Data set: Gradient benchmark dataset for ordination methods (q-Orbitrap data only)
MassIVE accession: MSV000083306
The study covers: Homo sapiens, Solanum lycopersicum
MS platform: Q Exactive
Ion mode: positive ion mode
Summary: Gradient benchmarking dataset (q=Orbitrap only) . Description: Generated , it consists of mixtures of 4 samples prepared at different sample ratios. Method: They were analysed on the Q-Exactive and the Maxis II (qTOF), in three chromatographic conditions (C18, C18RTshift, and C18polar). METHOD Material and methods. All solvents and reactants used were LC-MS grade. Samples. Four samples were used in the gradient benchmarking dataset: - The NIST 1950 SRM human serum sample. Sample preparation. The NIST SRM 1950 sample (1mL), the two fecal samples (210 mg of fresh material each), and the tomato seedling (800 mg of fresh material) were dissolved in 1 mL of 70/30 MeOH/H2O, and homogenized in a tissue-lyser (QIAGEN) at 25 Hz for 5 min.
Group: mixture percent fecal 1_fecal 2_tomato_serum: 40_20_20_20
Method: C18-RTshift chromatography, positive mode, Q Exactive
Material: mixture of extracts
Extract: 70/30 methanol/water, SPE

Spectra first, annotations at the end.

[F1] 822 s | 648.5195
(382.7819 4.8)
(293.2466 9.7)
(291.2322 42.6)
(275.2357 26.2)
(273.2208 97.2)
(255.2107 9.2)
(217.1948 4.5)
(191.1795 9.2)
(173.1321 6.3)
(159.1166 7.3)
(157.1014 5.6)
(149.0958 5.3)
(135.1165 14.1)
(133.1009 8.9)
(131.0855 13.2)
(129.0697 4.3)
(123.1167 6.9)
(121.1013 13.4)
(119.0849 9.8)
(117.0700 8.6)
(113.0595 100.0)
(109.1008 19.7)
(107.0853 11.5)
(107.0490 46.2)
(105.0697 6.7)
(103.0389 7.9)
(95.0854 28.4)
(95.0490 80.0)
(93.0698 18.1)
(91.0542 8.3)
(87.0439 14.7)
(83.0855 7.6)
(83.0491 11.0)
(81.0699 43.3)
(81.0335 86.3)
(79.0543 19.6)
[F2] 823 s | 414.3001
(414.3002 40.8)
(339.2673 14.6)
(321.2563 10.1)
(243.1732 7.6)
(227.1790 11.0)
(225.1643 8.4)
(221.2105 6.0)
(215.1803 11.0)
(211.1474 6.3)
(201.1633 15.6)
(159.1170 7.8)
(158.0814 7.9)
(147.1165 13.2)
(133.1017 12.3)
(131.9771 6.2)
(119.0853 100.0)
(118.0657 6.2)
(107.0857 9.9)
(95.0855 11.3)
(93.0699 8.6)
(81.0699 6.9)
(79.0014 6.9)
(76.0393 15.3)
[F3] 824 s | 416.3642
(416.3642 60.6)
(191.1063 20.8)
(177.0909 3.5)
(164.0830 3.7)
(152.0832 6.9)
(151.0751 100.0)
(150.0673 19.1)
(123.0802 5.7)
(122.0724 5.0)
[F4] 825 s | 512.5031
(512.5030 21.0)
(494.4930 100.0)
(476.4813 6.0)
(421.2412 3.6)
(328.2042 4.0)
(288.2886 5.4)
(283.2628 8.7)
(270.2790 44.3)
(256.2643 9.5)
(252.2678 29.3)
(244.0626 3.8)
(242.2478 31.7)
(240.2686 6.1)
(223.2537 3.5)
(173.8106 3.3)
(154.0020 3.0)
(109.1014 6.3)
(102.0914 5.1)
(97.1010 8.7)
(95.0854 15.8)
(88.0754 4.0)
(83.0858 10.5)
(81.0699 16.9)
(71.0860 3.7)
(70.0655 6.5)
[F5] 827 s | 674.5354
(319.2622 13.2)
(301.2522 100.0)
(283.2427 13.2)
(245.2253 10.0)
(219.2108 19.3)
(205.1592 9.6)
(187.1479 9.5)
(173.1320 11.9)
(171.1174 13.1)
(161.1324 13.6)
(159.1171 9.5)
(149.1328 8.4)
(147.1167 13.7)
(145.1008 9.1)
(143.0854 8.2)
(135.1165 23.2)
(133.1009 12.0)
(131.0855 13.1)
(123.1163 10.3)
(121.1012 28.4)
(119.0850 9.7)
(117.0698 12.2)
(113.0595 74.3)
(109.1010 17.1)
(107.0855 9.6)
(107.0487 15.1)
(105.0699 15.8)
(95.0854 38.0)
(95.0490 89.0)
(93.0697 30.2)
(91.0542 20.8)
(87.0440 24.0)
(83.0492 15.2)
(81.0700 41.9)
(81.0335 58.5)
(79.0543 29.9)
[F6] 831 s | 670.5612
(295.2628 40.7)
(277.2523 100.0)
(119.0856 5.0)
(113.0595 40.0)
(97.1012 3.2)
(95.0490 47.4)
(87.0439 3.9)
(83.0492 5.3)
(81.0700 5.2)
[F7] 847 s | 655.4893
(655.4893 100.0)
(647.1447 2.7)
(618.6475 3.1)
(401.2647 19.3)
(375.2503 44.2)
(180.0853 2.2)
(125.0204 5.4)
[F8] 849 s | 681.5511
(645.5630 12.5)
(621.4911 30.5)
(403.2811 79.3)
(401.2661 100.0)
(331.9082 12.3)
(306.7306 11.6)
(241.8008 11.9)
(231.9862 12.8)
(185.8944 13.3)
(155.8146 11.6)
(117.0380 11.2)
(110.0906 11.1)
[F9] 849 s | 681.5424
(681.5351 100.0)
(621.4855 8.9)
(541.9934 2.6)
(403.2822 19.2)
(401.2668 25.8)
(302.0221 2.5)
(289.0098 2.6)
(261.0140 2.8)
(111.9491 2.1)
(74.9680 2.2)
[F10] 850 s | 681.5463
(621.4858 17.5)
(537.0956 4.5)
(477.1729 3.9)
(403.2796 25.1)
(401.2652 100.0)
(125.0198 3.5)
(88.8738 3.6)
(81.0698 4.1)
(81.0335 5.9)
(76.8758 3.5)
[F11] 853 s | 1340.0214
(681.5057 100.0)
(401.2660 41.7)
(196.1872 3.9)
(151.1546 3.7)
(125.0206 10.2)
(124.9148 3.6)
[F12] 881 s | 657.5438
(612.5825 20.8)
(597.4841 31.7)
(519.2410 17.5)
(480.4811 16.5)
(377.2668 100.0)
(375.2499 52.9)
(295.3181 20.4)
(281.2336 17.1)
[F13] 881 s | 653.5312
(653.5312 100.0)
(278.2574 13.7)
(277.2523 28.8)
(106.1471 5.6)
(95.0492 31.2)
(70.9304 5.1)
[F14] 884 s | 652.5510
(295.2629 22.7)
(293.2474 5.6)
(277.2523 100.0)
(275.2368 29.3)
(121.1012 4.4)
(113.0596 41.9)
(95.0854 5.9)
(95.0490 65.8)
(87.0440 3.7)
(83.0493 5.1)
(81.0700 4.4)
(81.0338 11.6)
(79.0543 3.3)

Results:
F1 (648.5195): Ion formula probably C39H70NO6+.
Annotated peaks: m/z 79.0543 C6H7+; m/z 81.0335 C5H5O+; m/z 81.0699 C6H9+; m/z 83.0491 C5H7O+; m/z 83.0855 C6H11+; m/z 87.0439 C4H7O2+; m/z 91.0542 C7H7+; m/z 93.0698 C7H9+; m/z 95.0490 C6H7O+; m/z 95.0854 C7H11+; m/z 103.0389 C4H7O3+; m/z 105.0697 C8H9+; m/z 107.0490 C7H7O+; m/z 107.0853 C8H11+; m/z 109.1008 C8H13+; m/z 113.0595 C6H9O2+; m/z 117.0700 C9H9+; m/z 119.0849 C9H11+; m/z 129.0697 C10H9+; m/z 131.0855 C10H11+; m/z 149.0958 C10H13O+; m/z 157.1014 C12H13+; m/z 159.1166 C12H15+; m/z 173.1321 C13H17+; m/z 191.1795 C14H23+; m/z 217.1948 C16H25+; m/z 255.2107 C19H27+; m/z 273.2208 C19H29O+; m/z 275.2357 C19H31O+; m/z 291.2322 C19H31O2+; m/z 293.2466 C19H33O2+
F2 (414.3001): Composition C26H40NO3+; not identified further.
Annotated peaks: m/z 76.0393 C2H6NO2+; m/z 81.0699 C6H9+; m/z 93.0699 C7H9+; m/z 95.0855 C7H11+; m/z 107.0857 C8H11+; m/z 118.0657 C8H8N+; m/z 119.0853 C9H11+; m/z 147.1165 C11H15+; m/z 158.0814 C7H12NO3+; m/z 159.1170 C12H15+; m/z 201.1633 C15H21+; m/z 211.1474 C16H19+; m/z 225.1643 C17H21+; m/z 227.1790 C17H23+; m/z 243.1732 C17H23O+; m/z 321.2563 C24H33+ (loss of C2H7NO3); m/z 339.2673 C24H35O+ (loss of C2H5NO2); m/z 414.3002 C26H40NO3+ precursor
F3 (416.3642): Unassigned.
F4 (512.5031): Likely formula C32H65NO3 ([M+H]+, ion C32H66NO3+). Confidence 0.98.
Annotated peaks: m/z 70.0655 C4H8N+; m/z 81.0699 C6H9+; m/z 83.0858 C6H11+; m/z 88.0754 C4H10NO+; m/z 95.0854 C7H11+; m/z 97.1010 C7H13+; m/z 102.0914 C5H12NO+; m/z 109.1014 C8H13+; m/z 240.2686 C16H34N+; m/z 242.2478 C15H32NO+; m/z 252.2678 C17H34N+; m/z 270.2790 C17H36NO+; m/z 283.2628 C18H35O2+; m/z 288.2886 C17H38NO2+; m/z 476.4813 C32H62NO+ (loss of 2 H2O); m/z 494.4930 C32H64NO2+ (loss of H2O); m/z 512.5030 C32H66NO3+ precursor
F5 (674.5354): C41H72NO6+ fits the precursor and fragments; [M+NH4]+ of C41H68O6. Structure not assigned.
Annotated peaks: m/z 79.0543 C6H7+; m/z 81.0335 C5H5O+; m/z 81.0700 C6H9+; m/z 83.0492 C5H7O+; m/z 87.0440 C4H7O2+; m/z 91.0542 C7H7+; m/z 93.0697 C7H9+; m/z 95.0490 C6H7O+; m/z 95.0854 C7H11+; m/z 105.0699 C8H9+; m/z 107.0487 C7H7O+; m/z 107.0855 C8H11+; m/z 109.1010 C8H13+; m/z 113.0595 C6H9O2+; m/z 117.0698 C9H9+; m/z 119.0850 C9H11+; m/z 131.0855 C10H11+; m/z 143.0854 C11H11+; m/z 145.1008 C11H13+; m/z 147.1167 C11H15+; m/z 149.1328 C11H17+; m/z 159.1171 C12H15+; m/z 161.1324 C12H17+; m/z 171.1174 C13H15+; m/z 173.1320 C13H17+; m/z 187.1479 C14H19+; m/z 205.1592 C14H21O+; m/z 219.2108 C16H27+; m/z 245.2253 C18H29+; m/z 283.2427 C21H31+; m/z 301.2522 C21H33O+; m/z 319.2622 C21H35O2+
F6 (670.5612): The ion is best explained as C39H76NO7+.
Annotated peaks: m/z 81.0700 C6H9+; m/z 83.0492 C5H7O+; m/z 95.0490 C6H7O+; m/z 113.0595 C6H9O2+; m/z 119.0856 C9H11+; m/z 277.2523 C19H33O+; m/z 295.2628 C19H35O2+
F7 (655.4893): No confident match or formula.
F8 (681.5511): Not annotated.
F9 (681.5424): No annotation.
F10 (681.5463): Unassigned.
F11 (1340.0214): No confident match or formula.
F12 (657.5438): No confident match or formula.
F13 (653.5312): No confident match or formula.
F14 (652.5510): Likely formula C39H70O6 ([M+NH4]+, ion C39H74NO6+).
Ranked candidates for C39H70O6 [M+NH4]+: CCCCCCCCCCCCC(O)C1CCC(C2CCC(C(O)CCCCCCCCCCCCC3=CC(C)OC3=O)O2)O1 (in silico) 0.16; other 0.84
Annotated peaks: m/z 81.0338 C5H5O+; m/z 81.0700 C6H9+; m/z 83.0493 C5H7O+; m/z 95.0490 C6H7O+; m/z 95.0854 C7H11+; m/z 113.0596 C6H9O2+; m/z 275.2368 C19H31O+; m/z 277.2523 C19H33O+; m/z 293.2474 C19H33O2+; m/z 295.2629 C19H35O2+
